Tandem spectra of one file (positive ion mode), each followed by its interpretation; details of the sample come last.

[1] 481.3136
114.9051	2
203.9037	2
217.9179	14
217.9448	5
303.3394	3
365.2669	9	C20H38NaO4+
421.2921	67	C23H42NaO5+ (loss of C2H4O2)
481.3136	100	C25H46NaO7+ (precursor)
Call: Ion C25H46NaO7+, likely [M+Na]+ of C25H46O7; structure open. Another ion of the same compound would help confirm this. Estimated probability 0.93. Retention time: 370 s.

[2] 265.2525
55.0549	46	C4H7+
57.0706	35	C4H9+
67.0549	39	C5H7+
69.0705	100	C5H9+
71.0861	20	C5H11+
79.0548	13	C6H7+
81.0704	68	C6H9+
83.0860	89	C6H11+
93.0704	21	C7H9+
95.0860	70	C7H11+
97.0654	14	C6H9O+
97.1016	71	C7H13+
107.0859	17	C8H11+
109.1014	40	C8H13+
111.0810	19	C7H11O+
111.1171	27	C8H15+
121.1014	35	C9H13+
123.1171	16	C9H15+
135.1169	41	C10H15+
149.1326	26	C11H17+
247.2420	32	C18H31+ (loss of H2O)
265.2525	66	C18H33O+ (precursor)
Call: The ion is C18H33O+. Class: Fatty Acyls. Estimated probability 1.00. Retention time: 370 s.

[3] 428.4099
57.0704	11	C4H9+
66.0603	3
74.0616	3
74.0970	100
87.0144	3
89.9163	3
142.1222	3
222.8619	11
Call: The ion is C26H54NO3+. Estimated probability 0.96. Retention time: 386 s.

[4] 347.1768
57.0706	43	C4H9+
91.0547	3
95.0495	17
141.0099	3
224.2843	2
235.0517	100	C12H12O3P+
235.0798	2
291.0774	3
291.1140	38
347.1774	8	C20H28O3P+ (precursor)
Call: Ion C20H28O3P+, likely [M+H]+ of C20H27O3P; structure open. Estimated probability 0.98. Retention time: 392 s.
Ranked candidates for C20H27O3P [M+H]+: CC(C)(C)c1ccc(O[PH](=O)Oc2ccc(C(C)(C)C)cc2)cc1 (in silico) 11%; bis(4-butan-2-ylphenyl) hydrogen phosphite, CCC(C)c1ccc(OP(O)Oc2ccc(C(C)CC)cc2)cc1 6%; bis(3-tert-butylphenyl) hydrogen phosphite, CC(C)(C)c1cccc(OP(O)Oc2cccc(C(C)(C)C)c2)c1 4%; CC(C)(C)c1ccccc1O[PH](=O)Oc1ccccc1C(C)(C)C (in silico) 3%; (4-tert-butylphenoxy)-(4-tert-butylphenyl)phosphinic acid, CC(C)(C)c1ccc(OP(=O)(O)c2ccc(C(C)(C)C)cc2)cc1 3%; none of these 73%

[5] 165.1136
66.0341	7	C4H4N+ (loss of C4H9N3)
83.0609	32	C4H7N2+ (loss of C4H6N2)
87.0452	5
97.8812	6
107.0607	100	C6H7N2+ (loss of C2H6N2)
115.9641	12
124.0872	56	C6H10N3+ (loss of C2H3N)
133.9743	10
148.0869	92	C8H10N3+ (loss of NH3)
165.1134	60	C8H13N4+ (precursor)
Call: The ion is C8H13N4+. Estimated probability 1.00. Retention time: 490 s.

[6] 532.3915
55.9561	5
57.0705	15	C4H9+
74.0970	100
116.9195	6
126.8345	5
202.8969	5
222.0547	23
263.0836	19	C14H16O3P+
269.1400	6
319.1458	49	C18H24O3P+
375.2082	89	C22H32O3P+
431.2702	34
487.3318	18
Call: The ion is C32H55NO3P+. Estimated probability 0.92. Retention time: 396 s.

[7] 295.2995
55.0549	19	C4H7+
57.0342	100	C3H5O+
57.0706	24	C4H9+
67.0546	25	C5H7+
69.0705	36	C5H9+
71.0861	13	C5H11+
81.0704	39	C6H9+
83.0860	25	C6H11+
85.0651	11	C5H9O+
85.1017	7	C6H13+
94.8829	4
95.0859	63	C7H11+
97.1016	50	C7H13+
109.1014	55	C8H13+
111.1170	11	C8H15+
116.9907	4
123.1169	25	C9H15+
151.1482	4	C11H19+
231.7539	4
277.2885	5
Call: The ion is C20H39O+. Estimated probability 0.99. Retention time: 386 s.
Ranked candidates for C20H38O [M+H]+: icos-11-en-3-one, CCCCCCCCC=CCCCCCCCC(=O)CC 8%; none of these 92%

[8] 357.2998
57.0705	18	C4H9+
65.9278	3
68.8868	2
71.0861	21	C5H11+
76.0584	2
87.0445	16	C4H7O2+
115.0392	100	C5H7O3+
133.0493	11	C5H9O4+
133.8954	2
224.2613	4
224.2832	6
Call: Ion C21H41O4+, likely [M+H]+ of C21H40O4; structure open. Estimated probability 0.98. Retention time: 388 s.
Ranked candidates for C21H40O4 [M+H]+: bis(2-ethylhexyl) pentanedioate, CCCCC(CC)COC(=O)CCCC(=O)OCC(CC)CCCC 14%; bis(2-ethylhexyl) 2-methylbutanedioate, CCCCC(CC)COC(=O)CC(C)C(=O)OCC(CC)CCCC 3%; none of these 83%

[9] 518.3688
57.0340	8	C3H5O+
61.0289	8	C2H5O2+
69.0704	9	C5H9+
74.0969	11
77.9117	5
81.0702	15	C6H9+
83.0860	8	C6H11+
95.0855	9	C7H11+
110.0758	6
117.0552	7	C5H9O3+
159.0652	100	C7H11O4+
263.0440	6
349.1925	5
361.1553	6
381.3013	35	C23H41O4+
417.2164	10
511.1207	6
Call: Ion C27H52NO8+, likely [M+NH4]+ of C27H48O8; structure open. Estimated probability 0.94. Retention time: 379 s.
Ranked candidates for C27H48O8 [M+NH4]+: 2,3-diacetyloxypropyl 12-acetyloxyoctadecanoate, CCCCCCC(CCCCCCCCCCC(=O)OCC(COC(C)=O)OC(C)=O)OC(C)=O 45%; 1,3-diacetyloxypropan-2-yl 12-acetyloxyoctadecanoate, CCCCCCC(CCCCCCCCCCC(=O)OC(COC(C)=O)COC(C)=O)OC(C)=O 7%; CCCCCCCC(CCCCCCCCCC(=O)OCC(COC(C)=O)OC(C)=O)OC(C)=O 6%; 2,3-diacetyloxypropyl 9-acetyloxyoctadecanoate, CCCCCCCCCC(CCCCCCCC(=O)OCC(COC(C)=O)OC(C)=O)OC(C)=O 4%; 1,3-diacetyloxypropan-2-yl 10-acetyloxyoctadecanoate, CCCCCCCCC(CCCCCCCCC(=O)OC(COC(C)=O)COC(C)=O)OC(C)=O 3%; none of these 35%

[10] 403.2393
57.0706	37	C4H9+
91.0548	2
95.0496	11
147.1166	2
235.0243	3
235.0517	100	C12H12O3P+
235.0794	2
291.1141	54	C16H20O3P+
347.1766	31
Call: Ion C24H36O3P+, likely [M+H]+ of C24H35O3P; structure open. Class: Benzene and substituted derivatives. Estimated probability 0.97. Retention time: 392 s.
Ranked candidates for C24H35O3P [M+H]+: CC(C)(C)c1ccc(OP(O)Oc2ccc(C(C)(C)C)cc2C(C)(C)C)cc1 12%; CC(C)(C)c1ccc(OP(O)Oc2ccccc2C(C)(C)C)c(C(C)(C)C)c1 9%; CCCCOP(Oc1ccc(C(C)(C)C)cc1)Oc1ccc(C(C)(C)C)cc1 (in silico) 4%; none of these 75%

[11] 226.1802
55.0548	19	C4H7+
67.0548	50	C5H7+
69.0704	20	C5H9+
79.0549	25	C6H7+
81.0704	100	C6H9+
83.0861	37	C6H11+
91.0545	12	C7H7+
93.0702	44	C7H9+
95.0859	81	C7H11+
97.0650	17	C6H9O+
107.0859	52	C8H11+
111.0805	12	C7H11O+
121.1013	26	C9H13+
131.0856	32	C10H11+ (loss of C3H13NO2)
147.1164	12	C11H15+ (loss of C2H9NO2)
149.1320	17	C11H17+ (loss of C2H7NO2)
163.1480	35	C12H19+ (loss of CH5NO2)
173.1325	63	C13H17+ (loss of 2 H2O + NH3)
191.1427	14	C13H19O+ (loss of H2O + NH3)
209.1527	16
224.2596	13
226.1807	28	C13H24NO2+ (precursor)
Call: The ion is C13H24NO2+. Estimated probability 1.00. Retention time: 374 s.

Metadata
The study covers: Botrytis cinerea, Bacillus subtilis
MS platform: Q Exactive HF
Method: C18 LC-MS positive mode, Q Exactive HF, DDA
Study: Botrytis-Bacillus - Interaction
Repository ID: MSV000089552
